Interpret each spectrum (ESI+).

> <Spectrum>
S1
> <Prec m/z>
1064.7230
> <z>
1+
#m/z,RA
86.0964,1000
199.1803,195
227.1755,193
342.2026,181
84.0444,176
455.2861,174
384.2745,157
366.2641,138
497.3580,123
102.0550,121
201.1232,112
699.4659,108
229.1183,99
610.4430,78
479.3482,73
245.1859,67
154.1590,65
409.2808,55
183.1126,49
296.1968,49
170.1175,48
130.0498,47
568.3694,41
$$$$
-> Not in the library, but it fragments like Surfactin D (CC(C)CCCCCCCCCCC1CC(=O)NC(CCC(=O)O)C(=O)NC(CC(C)C)C(=O)NC(CC(C)C)C(=O)NC(C(C)C)C(=O)NC(CC(=O)O)C(=O)NC(CC(C)C)C(=O)NC(CC(C)C)C(=O)O1) offset by +14.0157 = +CH2. (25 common, 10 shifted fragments) Likely C55H97N7O13, observed as [M+H]+. Likely change: one more CH2 (methylated form or homolog). The scaffold is a hypothesis. Elutes at 569 s.
Peaks:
m/z 296.1968 C15H26N3O3+
m/z 245.1859 C12H25N2O3+
m/z 229.1183 C10H17N2O4+
m/z 227.1755 C12H23N2O2+
m/z 201.1232 C9H17N2O3+
m/z 199.1803 C11H23N2O+
m/z 183.1126 C9H15N2O2+
m/z 170.1175 C9H16NO2+
m/z 154.1590 C10H20N+
m/z 130.0498 C5H8NO3+
m/z 102.0550 C4H8NO2+
m/z 86.0964 C5H12N+
m/z 84.0444 C4H6NO+

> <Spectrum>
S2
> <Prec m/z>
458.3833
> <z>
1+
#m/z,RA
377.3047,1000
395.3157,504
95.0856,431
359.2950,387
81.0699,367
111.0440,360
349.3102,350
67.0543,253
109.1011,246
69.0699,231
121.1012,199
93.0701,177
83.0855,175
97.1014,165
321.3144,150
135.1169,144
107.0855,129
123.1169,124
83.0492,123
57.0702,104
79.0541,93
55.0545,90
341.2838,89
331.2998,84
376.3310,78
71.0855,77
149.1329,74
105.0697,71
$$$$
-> Formula only (level 4): ion C26H52NO5+; adduct uncertain. Elutes at 566 s.
Peaks:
m/z 395.3157 C24H43O4+ loss of C2H9NO
m/z 377.3047 C24H41O3+ loss of C2H11NO2
m/z 359.2950 C24H39O2+ loss of C2H13NO3
m/z 349.3102 C23H41O2+ loss of C3H11NO3
m/z 341.2838 C24H37O+ loss of C2H15NO4
m/z 331.2998 C23H39O+ loss of C3H13NO4
m/z 321.3144 C22H41O+ loss of C4H11NO4
m/z 149.1329 C11H17+
m/z 135.1169 C10H15+
m/z 123.1169 C9H15+
m/z 121.1012 C9H13+
m/z 111.0440 C6H7O2+
m/z 109.1011 C8H13+
m/z 107.0855 C8H11+
m/z 105.0697 C8H9+
m/z 97.1014 C7H13+
m/z 95.0856 C7H11+
m/z 93.0701 C7H9+
m/z 83.0855 C6H11+
m/z 83.0492 C5H7O+
m/z 81.0699 C6H9+
m/z 79.0541 C6H7+
m/z 71.0855 C5H11+
m/z 69.0699 C5H9+
m/z 67.0543 C5H7+
m/z 57.0702 C4H9+
m/z 55.0545 C4H7+

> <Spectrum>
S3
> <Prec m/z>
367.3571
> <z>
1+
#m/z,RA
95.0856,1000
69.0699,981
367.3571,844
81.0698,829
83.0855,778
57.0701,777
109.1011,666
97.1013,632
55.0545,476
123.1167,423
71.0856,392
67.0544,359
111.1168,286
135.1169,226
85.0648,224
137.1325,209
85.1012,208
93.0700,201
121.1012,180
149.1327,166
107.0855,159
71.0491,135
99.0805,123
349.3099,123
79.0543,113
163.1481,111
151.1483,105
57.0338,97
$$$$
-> Ion formula C24H47O2+; adduct and structure open. (p = 1.00). Elutes at 563 s.
Peaks:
m/z 367.3571 C24H47O2+ (precursor)
m/z 163.1481 C12H19+
m/z 151.1483 C11H19+
m/z 149.1327 C11H17+
m/z 137.1325 C10H17+
m/z 135.1169 C10H15+
m/z 123.1167 C9H15+
m/z 121.1012 C9H13+
m/z 111.1168 C8H15+
m/z 109.1011 C8H13+
m/z 107.0855 C8H11+
m/z 99.0805 C6H11O+
m/z 97.1013 C7H13+
m/z 95.0856 C7H11+
m/z 93.0700 C7H9+
m/z 85.1012 C6H13+
m/z 85.0648 C5H9O+
m/z 83.0855 C6H11+
m/z 81.0698 C6H9+
m/z 79.0543 C6H7+
m/z 71.0856 C5H11+
m/z 71.0491 C4H7O+
m/z 69.0699 C5H9+
m/z 67.0544 C5H7+
m/z 57.0701 C4H9+
m/z 57.0338 C3H5O+
m/z 55.0545 C4H7+

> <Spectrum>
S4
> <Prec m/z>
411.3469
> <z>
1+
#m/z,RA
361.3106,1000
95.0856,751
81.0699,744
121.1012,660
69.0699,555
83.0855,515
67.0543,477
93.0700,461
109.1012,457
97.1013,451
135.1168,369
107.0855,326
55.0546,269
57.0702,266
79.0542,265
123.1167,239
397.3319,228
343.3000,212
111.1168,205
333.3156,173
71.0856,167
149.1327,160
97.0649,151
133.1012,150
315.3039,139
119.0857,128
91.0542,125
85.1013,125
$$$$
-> Level 3: related to MG 24:1, with -C2H6 (-30.0470 Da). (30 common, 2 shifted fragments) Formula C25H46O4, [M+H]+. Treat the relationship as a lead only. Elutes at 568 s.
Peaks:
m/z 149.1327 C11H17+
m/z 135.1168 C10H15+
m/z 133.1012 C10H13+
m/z 123.1167 C9H15+
m/z 121.1012 C9H13+
m/z 119.0857 C9H11+
m/z 111.1168 C8H15+
m/z 109.1012 C8H13+
m/z 107.0855 C8H11+
m/z 97.1013 C7H13+
m/z 97.0649 C6H9O+
m/z 95.0856 C7H11+
m/z 93.0700 C7H9+
m/z 91.0542 C7H7+
m/z 85.1013 C6H13+
m/z 83.0855 C6H11+
m/z 81.0699 C6H9+
m/z 79.0542 C6H7+
m/z 71.0856 C5H11+
m/z 69.0699 C5H9+
m/z 67.0543 C5H7+
m/z 57.0702 C4H9+
m/z 55.0546 C4H7+

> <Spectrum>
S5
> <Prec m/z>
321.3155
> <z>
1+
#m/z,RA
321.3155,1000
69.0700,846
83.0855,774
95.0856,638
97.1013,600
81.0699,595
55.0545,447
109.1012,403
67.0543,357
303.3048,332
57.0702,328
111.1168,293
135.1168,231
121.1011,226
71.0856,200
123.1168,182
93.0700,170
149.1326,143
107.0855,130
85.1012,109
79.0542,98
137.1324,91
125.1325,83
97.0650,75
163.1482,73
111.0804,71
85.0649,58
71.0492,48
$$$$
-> Ion formula C22H41O+; adduct and structure open. Class: Fatty Acyls. (p = 1.00). Elutes at 573 s.
Peaks:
m/z 321.3155 C22H41O+ (precursor)
m/z 303.3048 C22H39+ loss of H2O
m/z 163.1482 C12H19+ loss of C10H22O
m/z 149.1326 C11H17+ loss of C11H24O
m/z 137.1324 C10H17+ loss of C12H24O
m/z 135.1168 C10H15+ loss of C12H26O
m/z 125.1325 C9H17+ loss of C13H24O
m/z 123.1168 C9H15+ loss of C13H26O
m/z 121.1011 C9H13+
m/z 111.1168 C8H15+
m/z 111.0804 C7H11O+
m/z 109.1012 C8H13+
m/z 107.0855 C8H11+
m/z 97.1013 C7H13+
m/z 97.0650 C6H9O+
m/z 95.0856 C7H11+
m/z 93.0700 C7H9+
m/z 85.1012 C6H13+
m/z 85.0649 C5H9O+
m/z 83.0855 C6H11+
m/z 81.0699 C6H9+
m/z 79.0542 C6H7+
m/z 71.0856 C5H11+
m/z 71.0492 C4H7O+
m/z 69.0700 C5H9+
m/z 67.0543 C5H7+
m/z 57.0702 C4H9+
m/z 55.0545 C4H7+

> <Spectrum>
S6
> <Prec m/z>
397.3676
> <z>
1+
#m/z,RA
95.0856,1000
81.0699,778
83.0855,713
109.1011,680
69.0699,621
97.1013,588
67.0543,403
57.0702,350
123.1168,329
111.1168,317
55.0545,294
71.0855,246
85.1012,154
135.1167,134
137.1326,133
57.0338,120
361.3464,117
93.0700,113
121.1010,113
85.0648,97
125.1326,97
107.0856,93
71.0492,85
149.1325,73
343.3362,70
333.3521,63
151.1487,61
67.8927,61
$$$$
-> Ion formula C25H49O3+; adduct and structure open. (p = 1.00). Elutes at 572 s.
Peaks:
m/z 361.3464 C25H45O+ loss of 2 H2O
m/z 343.3362 C25H43+ loss of 3 H2O
m/z 333.3521 C24H45+ loss of CH2O2 + H2O
m/z 151.1487 C11H19+
m/z 149.1325 C11H17+
m/z 137.1326 C10H17+
m/z 135.1167 C10H15+
m/z 125.1326 C9H17+
m/z 123.1168 C9H15+
m/z 121.1010 C9H13+
m/z 111.1168 C8H15+
m/z 109.1011 C8H13+
m/z 107.0856 C8H11+
m/z 97.1013 C7H13+
m/z 95.0856 C7H11+
m/z 93.0700 C7H9+
m/z 85.1012 C6H13+
m/z 85.0648 C5H9O+
m/z 83.0855 C6H11+
m/z 81.0699 C6H9+
m/z 71.0855 C5H11+
m/z 71.0492 C4H7O+
m/z 69.0699 C5H9+
m/z 67.0543 C5H7+
m/z 57.0702 C4H9+
m/z 57.0338 C3H5O+
m/z 55.0545 C4H7+

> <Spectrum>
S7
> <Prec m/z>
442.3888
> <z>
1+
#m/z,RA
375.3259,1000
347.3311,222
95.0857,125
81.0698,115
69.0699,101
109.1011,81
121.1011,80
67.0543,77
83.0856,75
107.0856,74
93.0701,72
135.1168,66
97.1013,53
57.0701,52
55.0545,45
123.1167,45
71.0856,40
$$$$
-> Ion formula C26H52NO4+; adduct and structure open. (p = 0.99). Elutes at 568 s.
Peaks:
m/z 375.3259 C25H43O2+ loss of CH9NO2
m/z 347.3311 C24H43O+ loss of C2H9NO3
m/z 135.1168 C10H15+
m/z 123.1167 C9H15+
m/z 121.1011 C9H13+
m/z 109.1011 C8H13+
m/z 107.0856 C8H11+
m/z 97.1013 C7H13+
m/z 95.0857 C7H11+
m/z 93.0701 C7H9+
m/z 83.0856 C6H11+
m/z 81.0698 C6H9+
m/z 71.0856 C5H11+
m/z 69.0699 C5H9+
m/z 67.0543 C5H7+
m/z 57.0701 C4H9+
m/z 55.0545 C4H7+

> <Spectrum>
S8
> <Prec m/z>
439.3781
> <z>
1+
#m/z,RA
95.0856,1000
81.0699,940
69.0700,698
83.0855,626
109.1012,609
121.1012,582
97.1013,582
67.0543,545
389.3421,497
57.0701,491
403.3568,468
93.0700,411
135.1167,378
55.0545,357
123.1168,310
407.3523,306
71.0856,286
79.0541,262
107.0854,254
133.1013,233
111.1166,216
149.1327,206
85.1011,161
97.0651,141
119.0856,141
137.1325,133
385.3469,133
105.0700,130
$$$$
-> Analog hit: MG 24:1 | [M+H]+ | delta -2.0157 | -H2. 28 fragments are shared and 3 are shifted. So [M+H]+ of C27H50O4. Probably two fewer hydrogens (one more ring or double bond); the site is not known. Treat the relationship as a lead only. Elutes at 569 s.
Peaks:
m/z 149.1327 C11H17+
m/z 137.1325 C10H17+
m/z 135.1167 C10H15+
m/z 133.1013 C10H13+
m/z 123.1168 C9H15+
m/z 121.1012 C9H13+
m/z 119.0856 C9H11+
m/z 111.1166 C8H15+
m/z 109.1012 C8H13+
m/z 107.0854 C8H11+
m/z 105.0700 C8H9+
m/z 97.1013 C7H13+
m/z 97.0651 C6H9O+
m/z 95.0856 C7H11+
m/z 93.0700 C7H9+
m/z 85.1011 C6H13+
m/z 83.0855 C6H11+
m/z 81.0699 C6H9+
m/z 79.0541 C6H7+
m/z 71.0856 C5H11+
m/z 69.0700 C5H9+
m/z 67.0543 C5H7+
m/z 57.0701 C4H9+
m/z 55.0545 C4H7+

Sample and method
Organism: Bacillus stratosphericus
Acquired on: Q Exactive Plus
Preparation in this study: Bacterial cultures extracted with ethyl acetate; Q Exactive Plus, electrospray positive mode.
Sample: material: bacterial culture extract from marine coral isolate; method: Q Exactive Plus, positive ESI; extract: ethyl acetate
Data set: 18 Bacterial Strains 03092020
Repository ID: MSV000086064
